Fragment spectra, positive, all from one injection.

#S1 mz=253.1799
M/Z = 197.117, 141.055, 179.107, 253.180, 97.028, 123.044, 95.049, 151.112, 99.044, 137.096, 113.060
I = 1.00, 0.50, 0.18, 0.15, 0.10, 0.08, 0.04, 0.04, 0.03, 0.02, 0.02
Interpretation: Assigned ions: 197.117 C11H17O3+, 179.107 C11H15O2+, 141.055 C7H9O3+, 97.028 C5H5O2+. Likely formula C15H24O3 ([M+H]+, ion C15H25O3+). (p = 0.94). Retention time: 597 s.
Possible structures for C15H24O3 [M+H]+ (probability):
- 5,7-ditert-butyl-8-oxabicyclo[3.2.1]octane-3,6-dione, CC(C)(C)C1C(=O)C2(C(C)(C)C)CC(=O)CC1O2 (0.09)
- CC(C)(C)CC(=O)C=CC=CC(=O)OC(C)(C)C (in silico) (0.04)
- other (0.87)

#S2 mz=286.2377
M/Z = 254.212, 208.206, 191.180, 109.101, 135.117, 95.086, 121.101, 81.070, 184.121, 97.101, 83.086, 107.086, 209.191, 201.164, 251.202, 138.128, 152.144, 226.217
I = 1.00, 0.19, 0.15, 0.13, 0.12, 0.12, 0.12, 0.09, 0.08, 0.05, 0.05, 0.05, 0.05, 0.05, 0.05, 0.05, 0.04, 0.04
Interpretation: Fragment formulas: 254.212 C15H28NO2+, 208.206 C14H26N+, 191.180 C14H23+. Likely formula C16H31NO3 ([M+H]+, ion C16H32NO3+). (p = 0.98). Retention time: 601 s.

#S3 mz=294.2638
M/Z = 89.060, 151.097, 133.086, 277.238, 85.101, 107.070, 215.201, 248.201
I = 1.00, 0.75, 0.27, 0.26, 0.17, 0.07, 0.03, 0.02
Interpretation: Main product ions: 277.238 C15H33O4+, 151.097 C6H15O4+, 107.070 C4H11O3+, 85.101 C6H13+. Likely formula C15H32O4 ([M+NH4]+, ion C15H36NO4+). Class: Organooxygen compounds. (p = 0.99). Retention time: 603 s.
Possible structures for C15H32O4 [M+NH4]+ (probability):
- 2-[2-(2-nonoxyethoxy)ethoxy]ethanol, CCCCCCCCCOCCOCCOCCO (0.45)
- 2-[2-[2-(7-methyloctoxy)ethoxy]ethoxy]ethanol, CC(C)CCCCCCOCCOCCOCCO (0.04)
- other (0.51)

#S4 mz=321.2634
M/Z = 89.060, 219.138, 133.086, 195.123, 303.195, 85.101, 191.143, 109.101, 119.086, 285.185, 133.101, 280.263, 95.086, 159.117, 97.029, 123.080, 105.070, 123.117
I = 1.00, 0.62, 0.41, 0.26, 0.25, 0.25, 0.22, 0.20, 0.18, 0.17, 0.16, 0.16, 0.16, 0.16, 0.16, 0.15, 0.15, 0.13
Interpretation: Assigned ions: 195.123 C8H19O5+, 85.101 C6H13+. Likely formula C17H36O5 ([M+H]+, ion C17H37O5+). Class: Organooxygen compounds. (p = 0.97). Retention time: 604 s.
Possible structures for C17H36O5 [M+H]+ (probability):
- 2-[2-[2-(2-nonoxyethoxy)ethoxy]ethoxy]ethanol, CCCCCCCCCOCCOCCOCCOCCO (0.27)
- other (0.73)

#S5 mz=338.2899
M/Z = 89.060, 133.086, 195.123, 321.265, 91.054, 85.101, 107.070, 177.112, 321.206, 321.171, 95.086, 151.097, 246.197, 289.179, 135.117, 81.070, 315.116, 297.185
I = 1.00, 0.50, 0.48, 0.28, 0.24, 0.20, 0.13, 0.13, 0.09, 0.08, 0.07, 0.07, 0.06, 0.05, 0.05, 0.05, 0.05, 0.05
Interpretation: Assigned ions: 321.265 C17H37O5+, 195.123 C8H19O5+, 91.054 C7H7+, 85.101 C6H13+. Likely formula C17H36O5 ([M+NH4]+, ion C17H40NO5+). (p = 0.97). Retention time: 605 s.
Possible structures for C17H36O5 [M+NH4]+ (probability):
- 2-[2-[2-(2-nonoxyethoxy)ethoxy]ethoxy]ethanol, CCCCCCCCCOCCOCCOCCOCCO (0.34)
- 2-[2-[2-[2-(7-methyloctoxy)ethoxy]ethoxy]ethoxy]ethanol, CC(C)CCCCCCOCCOCCOCCOCCO (0.06)
- other (0.60)

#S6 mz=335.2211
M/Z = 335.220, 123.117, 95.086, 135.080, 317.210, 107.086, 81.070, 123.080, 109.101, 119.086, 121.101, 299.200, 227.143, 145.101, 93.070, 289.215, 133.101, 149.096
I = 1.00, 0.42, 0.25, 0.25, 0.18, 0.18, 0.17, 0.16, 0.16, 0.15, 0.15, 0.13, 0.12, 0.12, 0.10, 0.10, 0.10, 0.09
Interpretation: Not annotated. Retention time: 606 s.

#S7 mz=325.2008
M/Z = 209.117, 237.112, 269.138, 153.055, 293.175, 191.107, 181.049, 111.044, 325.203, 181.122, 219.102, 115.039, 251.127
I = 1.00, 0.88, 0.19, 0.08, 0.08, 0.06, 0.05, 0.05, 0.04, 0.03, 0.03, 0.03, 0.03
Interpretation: Best ion formula, uncertain: C18H29O5+. (p = 0.84). Retention time: 607 s.

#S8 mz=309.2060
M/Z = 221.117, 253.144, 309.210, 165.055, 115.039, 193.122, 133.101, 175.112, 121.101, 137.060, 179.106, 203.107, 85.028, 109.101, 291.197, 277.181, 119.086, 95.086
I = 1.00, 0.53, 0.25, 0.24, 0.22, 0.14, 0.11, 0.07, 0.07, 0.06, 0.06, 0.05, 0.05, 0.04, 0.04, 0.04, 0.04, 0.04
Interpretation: Main product ions: 253.144 C14H21O4+, 221.117 C13H17O3+, 165.055 C9H9O3+, 115.039 C5H7O3+. The ion is C18H29O4+. (p = 1.00). Retention time: 608 s.

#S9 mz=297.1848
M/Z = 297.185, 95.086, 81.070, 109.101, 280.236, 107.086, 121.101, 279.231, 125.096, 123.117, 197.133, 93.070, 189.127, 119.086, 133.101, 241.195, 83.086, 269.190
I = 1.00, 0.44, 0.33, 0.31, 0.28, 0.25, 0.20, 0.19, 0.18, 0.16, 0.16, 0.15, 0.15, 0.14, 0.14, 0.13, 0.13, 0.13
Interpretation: Assigned ions: 109.101 C8H13+, 107.086 C8H11+, 95.086 C7H11+, 81.070 C6H9+. The ion is C20H25O2+. (p = 1.00). Retention time: 611 s.

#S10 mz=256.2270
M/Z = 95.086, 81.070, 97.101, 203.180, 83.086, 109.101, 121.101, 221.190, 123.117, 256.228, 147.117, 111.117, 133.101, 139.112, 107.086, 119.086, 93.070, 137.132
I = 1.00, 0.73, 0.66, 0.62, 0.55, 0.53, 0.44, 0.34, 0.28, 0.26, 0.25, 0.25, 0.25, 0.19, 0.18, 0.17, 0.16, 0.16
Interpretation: Main product ions: 97.101 C7H13+, 95.086 C7H11+, 81.070 C6H9+. The ion is C15H30NO2+. (p = 0.99). Retention time: 612 s.

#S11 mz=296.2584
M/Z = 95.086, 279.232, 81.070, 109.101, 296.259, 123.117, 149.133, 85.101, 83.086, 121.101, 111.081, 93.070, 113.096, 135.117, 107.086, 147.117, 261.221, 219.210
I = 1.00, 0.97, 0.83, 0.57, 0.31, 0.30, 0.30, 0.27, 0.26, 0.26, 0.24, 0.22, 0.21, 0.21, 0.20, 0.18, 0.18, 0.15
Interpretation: Assigned ions: 279.232 C18H31O2+, 95.086 C7H11+, 81.070 C6H9+. The ion is C18H34NO2+. (p = 1.00). Retention time: 612 s.

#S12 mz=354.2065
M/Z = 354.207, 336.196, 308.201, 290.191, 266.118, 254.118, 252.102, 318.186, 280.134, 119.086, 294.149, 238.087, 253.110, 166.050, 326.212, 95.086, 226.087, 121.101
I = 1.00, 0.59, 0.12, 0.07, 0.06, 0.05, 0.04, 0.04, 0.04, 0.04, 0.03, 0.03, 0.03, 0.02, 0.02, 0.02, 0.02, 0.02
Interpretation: Main product ions: 336.196 C22H26NO2+, 308.201 C21H26NO+, 290.191 C21H24N+. The ion is C22H28NO3+. (p = 1.00). Retention time: 613 s.

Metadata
Source given for the study: environmental samples
MS platform: Q Exactive
Material: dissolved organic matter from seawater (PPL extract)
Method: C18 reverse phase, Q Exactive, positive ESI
Extract: solid phase extraction (PPL), methanol
Dataset: Lab ETNP 2017 and 2018
MassIVE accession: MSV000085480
